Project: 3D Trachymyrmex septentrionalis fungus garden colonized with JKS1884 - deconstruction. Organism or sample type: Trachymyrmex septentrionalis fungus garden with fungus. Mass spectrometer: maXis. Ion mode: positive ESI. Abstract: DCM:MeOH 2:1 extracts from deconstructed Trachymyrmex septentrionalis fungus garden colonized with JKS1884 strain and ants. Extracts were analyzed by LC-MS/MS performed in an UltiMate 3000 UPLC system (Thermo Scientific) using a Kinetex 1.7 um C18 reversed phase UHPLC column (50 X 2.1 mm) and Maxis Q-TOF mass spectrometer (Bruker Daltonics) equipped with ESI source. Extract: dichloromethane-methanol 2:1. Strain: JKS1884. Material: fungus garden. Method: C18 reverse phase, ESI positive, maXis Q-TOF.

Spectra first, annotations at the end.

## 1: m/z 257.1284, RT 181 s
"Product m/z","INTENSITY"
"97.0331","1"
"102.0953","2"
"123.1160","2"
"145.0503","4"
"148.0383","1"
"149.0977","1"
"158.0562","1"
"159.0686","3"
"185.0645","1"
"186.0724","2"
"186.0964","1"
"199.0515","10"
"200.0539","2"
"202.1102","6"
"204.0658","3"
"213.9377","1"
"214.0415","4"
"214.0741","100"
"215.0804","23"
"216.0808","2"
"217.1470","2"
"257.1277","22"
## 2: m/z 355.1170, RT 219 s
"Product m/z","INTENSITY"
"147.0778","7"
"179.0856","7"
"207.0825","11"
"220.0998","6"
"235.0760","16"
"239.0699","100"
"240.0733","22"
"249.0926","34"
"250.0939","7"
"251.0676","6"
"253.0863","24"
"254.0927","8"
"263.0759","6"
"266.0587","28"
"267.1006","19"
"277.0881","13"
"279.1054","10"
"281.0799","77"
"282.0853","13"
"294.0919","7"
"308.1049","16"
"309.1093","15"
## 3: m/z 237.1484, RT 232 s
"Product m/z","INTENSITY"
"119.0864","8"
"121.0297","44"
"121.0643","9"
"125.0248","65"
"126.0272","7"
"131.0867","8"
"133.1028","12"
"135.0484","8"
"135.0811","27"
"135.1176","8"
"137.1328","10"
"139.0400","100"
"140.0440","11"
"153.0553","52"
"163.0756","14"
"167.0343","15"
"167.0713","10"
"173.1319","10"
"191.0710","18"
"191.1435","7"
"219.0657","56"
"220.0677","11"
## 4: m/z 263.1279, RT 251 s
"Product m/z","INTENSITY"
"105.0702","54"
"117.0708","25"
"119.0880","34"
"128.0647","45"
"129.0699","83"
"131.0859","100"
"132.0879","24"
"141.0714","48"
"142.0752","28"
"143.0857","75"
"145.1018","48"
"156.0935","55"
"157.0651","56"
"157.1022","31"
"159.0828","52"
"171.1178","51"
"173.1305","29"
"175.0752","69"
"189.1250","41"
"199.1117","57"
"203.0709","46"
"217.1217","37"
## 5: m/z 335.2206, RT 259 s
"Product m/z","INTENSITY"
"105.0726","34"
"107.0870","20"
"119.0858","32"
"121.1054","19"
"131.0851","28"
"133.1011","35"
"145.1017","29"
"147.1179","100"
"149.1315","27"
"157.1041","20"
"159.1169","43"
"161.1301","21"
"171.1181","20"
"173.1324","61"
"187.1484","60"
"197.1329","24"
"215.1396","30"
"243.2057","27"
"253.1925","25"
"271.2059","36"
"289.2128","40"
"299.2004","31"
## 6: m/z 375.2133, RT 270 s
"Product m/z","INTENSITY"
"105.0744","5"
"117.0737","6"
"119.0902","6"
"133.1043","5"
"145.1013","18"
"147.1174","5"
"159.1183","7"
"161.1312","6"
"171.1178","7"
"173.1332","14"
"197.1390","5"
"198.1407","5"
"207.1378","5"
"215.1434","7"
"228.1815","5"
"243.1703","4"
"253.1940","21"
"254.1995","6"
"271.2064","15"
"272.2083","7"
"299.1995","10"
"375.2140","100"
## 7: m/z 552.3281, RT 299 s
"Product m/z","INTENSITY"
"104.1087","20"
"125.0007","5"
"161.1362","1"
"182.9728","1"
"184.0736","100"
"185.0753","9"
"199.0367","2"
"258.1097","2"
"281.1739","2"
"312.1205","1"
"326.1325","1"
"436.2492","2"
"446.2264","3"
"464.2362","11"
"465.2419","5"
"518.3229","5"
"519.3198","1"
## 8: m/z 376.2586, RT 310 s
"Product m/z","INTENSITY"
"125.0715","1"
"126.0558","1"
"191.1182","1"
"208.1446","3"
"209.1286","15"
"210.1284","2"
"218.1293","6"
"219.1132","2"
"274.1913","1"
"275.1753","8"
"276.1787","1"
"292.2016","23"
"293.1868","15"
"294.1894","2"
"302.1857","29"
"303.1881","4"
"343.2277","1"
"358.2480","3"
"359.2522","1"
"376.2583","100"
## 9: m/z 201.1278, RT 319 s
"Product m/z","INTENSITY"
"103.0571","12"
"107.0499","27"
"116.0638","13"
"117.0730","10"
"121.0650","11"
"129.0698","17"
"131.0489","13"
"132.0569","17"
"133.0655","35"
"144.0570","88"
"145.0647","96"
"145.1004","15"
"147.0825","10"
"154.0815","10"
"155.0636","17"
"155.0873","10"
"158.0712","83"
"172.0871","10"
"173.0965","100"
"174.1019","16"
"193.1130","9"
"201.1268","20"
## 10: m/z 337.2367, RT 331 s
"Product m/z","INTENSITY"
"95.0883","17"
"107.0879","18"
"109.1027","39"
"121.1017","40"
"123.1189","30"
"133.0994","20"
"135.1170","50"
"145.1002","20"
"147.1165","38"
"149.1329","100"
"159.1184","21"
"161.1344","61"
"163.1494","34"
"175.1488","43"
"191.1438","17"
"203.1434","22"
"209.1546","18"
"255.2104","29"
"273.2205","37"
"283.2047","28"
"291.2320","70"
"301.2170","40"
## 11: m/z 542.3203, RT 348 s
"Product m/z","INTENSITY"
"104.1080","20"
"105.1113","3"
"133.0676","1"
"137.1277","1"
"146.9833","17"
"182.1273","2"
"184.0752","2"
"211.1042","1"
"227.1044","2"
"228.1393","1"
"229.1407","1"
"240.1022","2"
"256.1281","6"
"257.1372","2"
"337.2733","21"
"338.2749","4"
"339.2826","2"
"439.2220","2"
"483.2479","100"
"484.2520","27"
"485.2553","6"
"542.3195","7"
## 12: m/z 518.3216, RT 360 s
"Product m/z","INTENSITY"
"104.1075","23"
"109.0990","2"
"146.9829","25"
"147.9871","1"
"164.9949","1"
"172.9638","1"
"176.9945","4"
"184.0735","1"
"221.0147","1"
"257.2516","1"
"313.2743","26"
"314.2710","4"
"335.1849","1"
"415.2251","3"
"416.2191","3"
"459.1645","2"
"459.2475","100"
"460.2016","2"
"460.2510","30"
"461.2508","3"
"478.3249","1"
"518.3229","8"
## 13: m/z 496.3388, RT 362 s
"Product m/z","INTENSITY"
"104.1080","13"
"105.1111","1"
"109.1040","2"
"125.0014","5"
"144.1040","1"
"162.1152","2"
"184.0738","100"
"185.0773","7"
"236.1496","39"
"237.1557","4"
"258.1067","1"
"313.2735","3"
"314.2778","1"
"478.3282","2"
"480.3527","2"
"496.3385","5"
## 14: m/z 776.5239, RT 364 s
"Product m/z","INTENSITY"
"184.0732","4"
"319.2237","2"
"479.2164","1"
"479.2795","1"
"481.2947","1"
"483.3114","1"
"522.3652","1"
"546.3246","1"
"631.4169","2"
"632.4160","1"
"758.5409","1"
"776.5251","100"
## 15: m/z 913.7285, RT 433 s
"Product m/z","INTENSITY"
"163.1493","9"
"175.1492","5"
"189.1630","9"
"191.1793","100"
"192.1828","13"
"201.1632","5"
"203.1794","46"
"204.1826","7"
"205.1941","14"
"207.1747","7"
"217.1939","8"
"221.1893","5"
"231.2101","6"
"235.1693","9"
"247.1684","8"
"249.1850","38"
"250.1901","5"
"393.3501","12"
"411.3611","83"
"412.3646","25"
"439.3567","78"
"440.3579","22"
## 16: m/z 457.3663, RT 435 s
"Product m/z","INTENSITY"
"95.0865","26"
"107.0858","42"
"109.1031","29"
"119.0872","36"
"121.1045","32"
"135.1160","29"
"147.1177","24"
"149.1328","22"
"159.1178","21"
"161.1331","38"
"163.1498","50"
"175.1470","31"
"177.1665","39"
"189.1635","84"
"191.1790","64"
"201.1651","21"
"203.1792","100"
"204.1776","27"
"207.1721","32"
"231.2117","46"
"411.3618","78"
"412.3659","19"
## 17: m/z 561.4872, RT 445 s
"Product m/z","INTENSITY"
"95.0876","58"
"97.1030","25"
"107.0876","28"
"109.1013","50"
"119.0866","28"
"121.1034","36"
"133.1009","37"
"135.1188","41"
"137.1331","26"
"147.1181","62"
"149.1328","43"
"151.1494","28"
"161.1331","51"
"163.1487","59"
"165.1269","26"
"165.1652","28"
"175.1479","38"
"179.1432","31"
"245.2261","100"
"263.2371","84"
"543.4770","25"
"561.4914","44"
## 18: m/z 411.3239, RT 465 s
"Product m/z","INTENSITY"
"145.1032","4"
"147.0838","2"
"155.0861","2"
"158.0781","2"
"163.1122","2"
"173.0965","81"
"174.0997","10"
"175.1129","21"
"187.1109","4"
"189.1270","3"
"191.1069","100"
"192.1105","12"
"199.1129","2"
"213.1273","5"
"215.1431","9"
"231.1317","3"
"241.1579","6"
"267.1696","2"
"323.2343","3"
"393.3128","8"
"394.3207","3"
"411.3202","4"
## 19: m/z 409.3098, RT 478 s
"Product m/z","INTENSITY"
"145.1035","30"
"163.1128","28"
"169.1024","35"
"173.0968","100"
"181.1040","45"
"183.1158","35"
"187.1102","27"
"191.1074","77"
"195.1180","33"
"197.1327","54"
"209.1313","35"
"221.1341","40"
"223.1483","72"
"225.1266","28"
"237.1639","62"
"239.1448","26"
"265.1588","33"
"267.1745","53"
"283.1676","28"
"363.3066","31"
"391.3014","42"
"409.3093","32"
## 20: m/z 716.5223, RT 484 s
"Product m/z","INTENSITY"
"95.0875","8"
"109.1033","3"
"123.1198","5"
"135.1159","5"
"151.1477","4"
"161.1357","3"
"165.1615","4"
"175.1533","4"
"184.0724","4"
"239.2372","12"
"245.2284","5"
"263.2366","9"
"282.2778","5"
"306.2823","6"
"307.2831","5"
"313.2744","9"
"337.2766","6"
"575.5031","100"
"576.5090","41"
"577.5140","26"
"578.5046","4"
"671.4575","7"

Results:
1 (257.1284): Ion formula C15H17N2O2+; adduct and structure open. Estimated probability 1.00.
Annotated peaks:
  199.0515: C11H7N2O2+ (loss of C4H10)
  214.0741: C12H10N2O2+•
  257.1277: precursor
2 (355.1170): Ion C20H19O6+, likely [M+H]+ of C20H18O6; structure open. Estimated probability 0.93.
Ranked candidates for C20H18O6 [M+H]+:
  Viridiol, COC1C(O)c2coc3c2C(C)(c2ccc4c(c2C3=O)CCC4=O)C1O: 0.38
  B-norviridiol lactone, COC1C(O)c2coc(=O)c3c2C(C)(c2ccc4c(c2-3)CCC4=O)C1O: 0.06
  none of these: 0.56
Annotated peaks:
  179.0856: C14H11+
  235.0760: C16H11O2+
  239.0699: C15H11O3+
  249.0926: C17H13O2+
  253.0863: C16H13O3+
  266.0587: C16H10O4+•
  277.0881: C18H13O3+ (loss of C2H6O3)
  281.0799: C17H13O4+ (loss of C3H6O2)
  308.1049: C19H16O4+•
3 (237.1484): Ion C14H21O3+, likely [M+H]+ of C14H20O3; structure open. Estimated probability 0.96.
Ranked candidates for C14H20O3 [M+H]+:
  3-[(E)-dec-1-enyl]furan-2,5-dione, CCCCCCCCC=CC1=CC(=O)OC1=O: 0.19
  3-(8-methylnon-1-enyl)furan-2,5-dione, CC(C)CCCCCC=CC1=CC(=O)OC1=O: 0.04
  none of these: 0.77
Annotated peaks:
  119.0864: C9H11+
  121.0297: C7H5O2+
  121.0643: C8H9O+
  131.0867: C10H11+
  135.0811: C9H11O+
  135.1176: C10H15+
  137.1328: C10H17+
  139.0400: C7H7O3+ (loss of C7H14)
  153.0553: C8H9O3+ (loss of C6H12)
  163.0756: C10H11O2+ (loss of C4H10O)
  167.0713: C9H11O3+ (loss of C5H10)
  173.1319: C13H17+ (loss of CH2O2 + H2O)
  191.1435: C13H19O+ (loss of CH2O2)
4 (263.1279): Ion formula C15H19O4+; adduct and structure open.
Annotated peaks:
  105.0702: C8H9+
  117.0708: C9H9+
  129.0699: C10H9+
  131.0859: C10H11+
  143.0857: C11H11+
  145.1018: C11H13+
  156.0935: C12H12+•
  157.0651: C11H9O+
  157.1022: C12H13+
  171.1178: C13H15+ (loss of C2H4O4)
  175.0752: C11H11O2+ (loss of C4H8O2)
  199.1117: C14H15O+ (loss of CH2O2 + H2O)
  203.0709: C12H11O3+ (loss of C3H8O)
  217.1217: C14H17O2+ (loss of CH2O2)
5 (335.2206): Ion C20H31O4+, likely [M+H]+ of C20H30O4; structure open. Estimated probability 0.87.
Ranked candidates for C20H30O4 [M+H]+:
  C=CC1(C)CC(O)C2(CCC3C(C)(C(=O)O)CCCC3(C)C2=O)C1: 0.20
  Agathic acid, C=C1CCC2C(C)(C(=O)O)CCCC2(C)C1CCC(C)=CC(=O)O: 0.11
  none of these: 0.69
Annotated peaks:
  119.0858: C9H11+
  131.0851: C10H11+
  133.1011: C10H13+
  145.1017: C11H13+
  147.1179: C11H15+
  159.1169: C12H15+
  171.1181: C13H15+
  173.1324: C13H17+
  187.1484: C14H19+
  271.2059: C19H27O+ (loss of CH2O2 + H2O)
  299.2004: C20H27O2+ (loss of 2 H2O)
6 (375.2133): Ion formula C20H32NaO5+; adduct and structure open. Estimated probability 0.98.
Annotated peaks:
  145.1013: C11H13+
  147.1174: C11H15+
  171.1178: C13H15+
  173.1332: C13H17+
  198.1407: C15H18+•
  207.1378: C13H19O2+
  215.1434: C15H19O+
  271.2064: C19H27O+
  299.1995: C18H28NaO2+ (loss of C2H4O3)
  375.2140: precursor
7 (552.3281): Ion C26H51NO9P+, likely [M+H]+ of C26H50NO9P; structure open.
Annotated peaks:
  125.0007: C2H6O4P+
  184.0736: C5H15NO4P+
8 (376.2586): Ion formula C21H34N3O3+; adduct and structure open. Estimated probability 0.94.
Annotated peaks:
  125.0715: C6H9N2O+
  208.1446: C11H18N3O+
  209.1286: C11H17N2O2+
  218.1293: C12H16N3O+
  219.1132: C12H15N2O2+
  275.1753: C16H23N2O2+
  292.2016: C16H26N3O2+ (loss of C5H8O)
  293.1868: C16H25N2O3+ (loss of C5H9N)
  302.1857: C17H24N3O2+ (loss of C4H10O)
  358.2480: C21H32N3O2+ (loss of H2O)
  376.2583: precursor
9 (201.1278): Ion formula C14H17O+; adduct and structure open. Estimated probability 0.94.
Annotated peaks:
  107.0499: C7H7O+ (loss of C7H10)
  121.0650: C8H9O+ (loss of C6H8)
  129.0698: C10H9+ (loss of C4H8O)
  131.0489: C9H7O+ (loss of C5H10)
  132.0569: C9H8O+•
  133.0655: C9H9O+ (loss of C5H8)
  144.0570: C10H8O+•
  145.0647: C10H9O+ (loss of C4H8)
  173.0965: C12H13O+ (loss of C2H4)
  201.1268: precursor
10 (337.2367): Ion C20H33O4+, likely [M+H]+ of C20H32O4; structure open. Estimated probability 0.94.
Ranked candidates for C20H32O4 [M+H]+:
  Dihydroagathic acid, C=C1CCC2C(C)(C(=O)O)CCCC2(C)C1CCC(C)CC(=O)O: 0.23
  none of these: 0.77
Annotated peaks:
  121.1017: C9H13+
  135.1170: C10H15+
  147.1165: C11H15+
  149.1329: C11H17+
  163.1494: C12H19+
  175.1488: C13H19+
  191.1438: C13H19O+
  203.1434: C14H19O+
  209.1546: C13H21O2+
  255.2104: C19H27+ (loss of CH6O4)
  273.2205: C19H29O+ (loss of CH2O2 + H2O)
  291.2320: C19H31O2+ (loss of CH2O2)
  301.2170: C20H29O2+ (loss of 2 H2O)
11 (542.3203): Ion C26H50NNaO7P+, likely [M+Na]+ of C26H50NO7P; structure open. Estimated probability 0.98.
Annotated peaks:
  104.1080: C5H14NO+
  483.2479: C23H41NaO7P+ (loss of C3H9N)
  542.3195: precursor
12 (518.3216): Lipid LPC 16:0 (C24H50NO7P, [M+Na]+); chains and positions are not fixed.
Annotated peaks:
  104.1075: C5H14NO+
  146.9829: C2H5NaO4P+
  313.2743: C19H37O3+
  314.2710: C18H36NO3+
  459.2475: C21H41NaO7P+ (loss of C3H9N)
  518.3229: precursor
13 (496.3388): LPC 16:0, C24H50NO7P, [M+H]+; lysophosphatidylcholine by its class-specific fragments.
Annotated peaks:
  104.1080: C5H14NO+
  184.0738: C5H15NO4P+
  496.3385: precursor
14 (776.5239): [M+H]+ of PC 36:7, C44H74NO8P (rule-based lipid annotation).
Annotated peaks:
  184.0732: C5H15NO4P+
  479.2795: C23H44O8P+
  631.4169: C37H60O6P+
  776.5251: precursor
15 (913.7285): Ion formula C60H97O6+; adduct and structure open. Estimated probability 0.96.
Annotated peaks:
  163.1493: C12H19+
  175.1492: C13H19+
  191.1793: C14H23+
  201.1632: C15H21+
  203.1794: C15H23+
  207.1747: C14H23O+
  221.1893: C15H25O+
  231.2101: C17H27+
  235.1693: C15H23O2+
  249.1850: C16H25O2+
  411.3611: C29H47O+
  439.3567: C30H47O2+
16 (457.3663): [M+H]+ of C30H48O3. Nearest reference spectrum Oleanolic acid, CC1(C)CCC2(C(=O)O)CCC3(C)C(=CCC4C5(C)CCC(O)C(C)(C)C5CCC43C)C2C1; the fit is partial, so an isomer is as likely.
Annotated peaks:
  95.0865: C7H11+
  107.0858: C8H11+
  147.1177: C11H15+
  149.1328: C11H17+
  161.1331: C12H17+
  189.1635: C14H21+
  191.1790: C14H23+
  201.1651: C15H21+
  203.1792: C15H23+
  231.2117: C17H27+
  411.3618: C29H47O+ (loss of CH2O2)
17 (561.4872): Ion formula C36H65O4+; adduct and structure open.
Annotated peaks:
  109.1013: C8H13+
  119.0866: C9H11+
  133.1009: C10H13+
  137.1331: C10H17+
  147.1181: C11H15+
  149.1328: C11H17+
  151.1494: C11H19+
  161.1331: C12H17+
  163.1487: C12H19+
  165.1269: C11H17O+
  175.1479: C13H19+
  179.1432: C12H19O+
  245.2261: C18H29+
  263.2371: C18H31O+
  543.4770: C36H63O3+ (loss of H2O)
  561.4914: precursor
18 (411.3239): Ion formula C28H43O2+; adduct and structure open.
Annotated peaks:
  173.0965: C12H13O+
  175.1129: C12H15O+
  191.1069: C12H15O2+
  213.1273: C15H17O+
  215.1431: C15H19O+
  241.1579: C17H21O+
19 (409.3098): Ion formula C28H41O2+; adduct and structure open. Estimated probability 0.93.
Annotated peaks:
  163.1128: C11H15O+
  169.1024: C13H13+
  173.0968: C12H13O+
  191.1074: C12H15O2+
  195.1180: C15H15+
  197.1327: C15H17+
  221.1341: C17H17+
  223.1483: C17H19+
  237.1639: C18H21+
  239.1448: C17H19O+
  265.1588: C19H21O+
  267.1745: C19H23O+
  363.3066: C27H39+ (loss of CH2O2)
  391.3014: C28H39O+ (loss of H2O)
  409.3093: precursor
20 (716.5223): Fragments are those of a phosphatidylethanolamine. Mass fits PE 34:2, C39H74NO8P, as [M+H]+.
Annotated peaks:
  151.1477: C11H19+
  239.2372: C16H31O+
  263.2366: C18H31O+
  313.2744: C19H37O3+
  575.5031: C37H67O4+
